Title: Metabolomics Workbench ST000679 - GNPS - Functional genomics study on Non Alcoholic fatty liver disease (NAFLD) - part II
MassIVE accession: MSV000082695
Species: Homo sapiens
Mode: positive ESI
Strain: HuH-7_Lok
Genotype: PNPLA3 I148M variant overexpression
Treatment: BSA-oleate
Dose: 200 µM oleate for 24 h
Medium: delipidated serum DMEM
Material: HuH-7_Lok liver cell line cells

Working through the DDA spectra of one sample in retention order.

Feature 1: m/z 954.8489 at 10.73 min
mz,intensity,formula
317.2849,10,C22H37O+
339.2904,9,C21H39O3+
577.5198,20,C37H69O4+
603.5342,48,C39H71O4+
605.5495,7,C39H73O4+
627.5347,15,C41H71O4+
629.5516,20,C41H73O4+
631.5665,34,C41H75O4+
653.5511,7,C43H73O4+
655.5653,70,C43H75O4+
681.5825,14,C45H77O4+
919.8126,11,C61H107O5+ (loss of H2O + NH3)
937.8224,56,C61H109O6+ (loss of NH3)
954.8481,100,C61H112NO6+ (precursor)
What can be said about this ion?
Lipid: TG 58:5 (C61H108O6, [M+NH4]+).

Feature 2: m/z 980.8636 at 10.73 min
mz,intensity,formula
339.2904,4,C21H39O3+
343.3004,6,C24H39O+
399.3255,3,C27H43O2+
577.5214,7,
603.5355,38,C39H71O4+
629.5516,3,C41H73O4+
631.5673,6,C41H75O4+
653.5518,6,C43H73O4+
655.5658,3,C43H75O4+
681.5820,55,C45H77O4+
707.5993,5,C47H79O4+
945.8300,5,C63H109O5+ (loss of H2O + NH3)
963.8388,47,C63H111O6+ (loss of NH3)
980.8641,100,C63H114NO6+ (precursor)
What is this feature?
triacylglycerol; TG 60:6; C63H110O6; [M+NH4]+. Only the total of carbons and double bonds is known.

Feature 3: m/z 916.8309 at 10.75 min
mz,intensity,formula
589.5174,9,C38H69O4+
591.5338,9,C38H71O4+
603.5354,31,C39H71O4+
605.5505,3,C39H73O4+
617.5508,62,C40H73O4+
629.5512,4,C41H73O4+
631.5645,8,C41H75O4+
643.5630,5,C42H75O4+
899.8063,7,C58H107O6+ (loss of NH3)
916.8339,100,C58H110NO6+ (precursor)
Identity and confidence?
Lipid: TG 55:3 (C58H106O6, [M+NH4]+).

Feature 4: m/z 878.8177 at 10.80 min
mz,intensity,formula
549.4862,4,C35H65O4+
551.5034,20,C35H67O4+
577.5175,96,C37H69O4+
578.5224,5,
579.5324,100,C37H71O4+
605.5487,85,C39H73O4+
607.5647,5,C39H75O4+
861.7883,7,C55H105O6+ (loss of NH3)
878.8152,86,C55H108NO6+ (precursor)
Which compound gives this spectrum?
triacylglycerol; TG 52:1; C55H104O6; [M+NH4]+. Sum composition; the individual chains are not resolved.

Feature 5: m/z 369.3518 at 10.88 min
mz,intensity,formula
133.1014,11,C10H13+
135.1169,21,C10H15+
147.1169,35,C11H15+
149.1326,16,C11H17+
161.1324,38,C12H17+
175.1483,19,C13H19+
189.1639,11,C14H21+
203.1797,11,C15H23+
215.1798,15,C16H23+
243.2112,16,C18H27+
257.2270,12,C19H29+
259.2424,13,C19H31+
287.2740,12,C21H35+ (loss of C6H10)
369.3520,100,C27H45+ (precursor)
Annotation?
The ion is C27H45+. Class: Steroids and steroid derivatives. (p = 1.00)
